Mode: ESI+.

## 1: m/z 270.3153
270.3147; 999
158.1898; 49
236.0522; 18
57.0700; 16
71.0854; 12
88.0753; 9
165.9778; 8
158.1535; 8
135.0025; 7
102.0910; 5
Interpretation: Composition C18H40N+; not identified further. Class: Organonitrogen compounds. Retention 748 s.
Assigned peaks: 270.3147 = C18H40N+ (precursor); 158.1898 = C10H24N+ (C8H16 lost); 71.0854 = C5H11+ (C13H29N lost); 57.0700 = C4H9+

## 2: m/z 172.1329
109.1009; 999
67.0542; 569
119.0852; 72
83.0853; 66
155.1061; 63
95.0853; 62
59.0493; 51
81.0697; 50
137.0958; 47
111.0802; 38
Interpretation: Composition C9H18NO2+; not identified further. Retention 749 s.
Assigned peaks: 155.1061 = C9H15O2+ (NH3 lost); 137.0958 = C9H13O+ (H2O + NH3 lost); 119.0852 = C9H11+ (2 H2O + NH3 lost); 109.1009 = C8H13+ (CH5NO2 lost); 95.0853 = C7H11+ (C2H7NO2 lost); 83.0853 = C6H11+ (C3H7NO2 lost); 81.0697 = C6H9+ (C3H9NO2 lost); 67.0542 = C5H7+ (C4H11NO2 lost); 59.0493 = C3H7O+ (C6H11NO lost)

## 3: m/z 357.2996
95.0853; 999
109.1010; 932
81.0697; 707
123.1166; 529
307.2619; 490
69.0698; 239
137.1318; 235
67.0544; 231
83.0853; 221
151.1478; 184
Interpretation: Likely formula C21H40O4 ([M+H]+, ion C21H41O4+). Retention 750 s.
Assigned peaks: 307.2619 = C20H35O2+ (CH6O2 lost); 151.1478 = C11H19+; 137.1318 = C10H17+; 123.1166 = C9H15+; 109.1010 = C8H13+; 95.0853 = C7H11+; 83.0853 = C6H11+; 81.0697 = C6H9+; 69.0698 = C5H9+; 67.0544 = C5H7+

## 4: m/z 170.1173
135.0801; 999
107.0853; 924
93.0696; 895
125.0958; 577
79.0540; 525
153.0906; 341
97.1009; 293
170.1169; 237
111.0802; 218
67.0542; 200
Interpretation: Composition C9H16NO2+; not identified further. Retention 750 s.
Assigned peaks: 170.1169 = C9H16NO2+ (precursor); 153.0906 = C9H13O2+ (NH3 lost); 135.0801 = C9H11O+ (H2O + NH3 lost); 125.0958 = C8H13O+ (CH3NO lost); 111.0802 = C7H11O+ (C2H5NO lost); 107.0853 = C8H11+ (CH5NO2 lost); 97.1009 = C7H13+ (C2H3NO2 lost); 93.0696 = C7H9+ (C2H7NO2 lost); 79.0540 = C6H7+ (C3H9NO2 lost); 67.0542 = C5H7+ (C4H9NO2 lost)

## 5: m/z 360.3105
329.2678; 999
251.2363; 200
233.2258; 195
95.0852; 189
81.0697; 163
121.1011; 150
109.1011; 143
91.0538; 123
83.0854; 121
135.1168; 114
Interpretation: Likely formula C20H38O4 ([M+NH4]+, ion C20H42NO4+). Retention 752 s.
Assigned peaks: 329.2678 = C19H37O4+ (CH5N lost); 251.2363 = C17H31O+ (C3H11NO3 lost); 233.2258 = C17H29+ (C3H13NO4 lost); 135.1168 = C10H15+; 121.1011 = C9H13+; 109.1011 = C8H13+; 95.0852 = C7H11+; 91.0538 = C7H7+; 83.0854 = C6H11+; 81.0697 = C6H9+

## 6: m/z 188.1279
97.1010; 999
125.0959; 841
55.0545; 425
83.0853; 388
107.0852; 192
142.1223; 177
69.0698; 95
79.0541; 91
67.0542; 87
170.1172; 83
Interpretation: Level 3: related to the [M+H]+ ion of Azelaic acid, O=C(O)CCCCCCCC(=O)O, with +HN -O (-0.9840 Da). Formula C9H17NO3, [M+H]+. Likely change: O replaced by NH (such as acid to amide). Retention 753 s.
Assigned peaks: 170.1172 = C9H16NO2+ (H2O lost); 142.1223 = C8H16NO+ (CH2O2 lost); 125.0959 = C8H13O+ (CH5NO2 lost); 107.0852 = C8H11+ (CH7NO3 lost); 97.1010 = C7H13+ (C2H5NO3 lost); 83.0853 = C6H11+ (C3H7NO3 lost); 79.0541 = C6H7+ (C3H11NO3 lost); 69.0698 = C5H9+ (C4H9NO3 lost); 67.0542 = C5H7+ (C4H11NO3 lost); 55.0545 = C4H7+ (C5H11NO3 lost)

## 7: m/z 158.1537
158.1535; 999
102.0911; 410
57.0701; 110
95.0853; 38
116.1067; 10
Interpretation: Likely formula C9H19NO ([M+H]+, ion C9H20NO+). Retention 754 s.
Assigned peaks: 158.1535 = C9H20NO+ (precursor); 102.0911 = C5H12NO+ (C4H8 lost); 95.0853 = C7H11+ (C2H9NO lost); 57.0701 = C4H9+ (C5H11NO lost)

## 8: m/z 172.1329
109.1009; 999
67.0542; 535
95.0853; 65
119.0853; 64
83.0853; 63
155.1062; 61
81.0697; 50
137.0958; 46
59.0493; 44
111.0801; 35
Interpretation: Composition C9H18NO2+; not identified further. Retention 756 s.
Assigned peaks: 155.1062 = C9H15O2+ (NH3 lost); 137.0958 = C9H13O+ (H2O + NH3 lost); 119.0853 = C9H11+ (2 H2O + NH3 lost); 109.1009 = C8H13+ (CH5NO2 lost); 95.0853 = C7H11+ (C2H7NO2 lost); 83.0853 = C6H11+ (C3H7NO2 lost); 81.0697 = C6H9+ (C3H9NO2 lost); 67.0542 = C5H7+ (C4H11NO2 lost); 59.0493 = C3H7O+ (C6H11NO lost)

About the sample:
Source given for the study: environmental samples
Material: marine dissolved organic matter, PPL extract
Method: laboratory 16
Extract: PPL solid-phase extraction
Project: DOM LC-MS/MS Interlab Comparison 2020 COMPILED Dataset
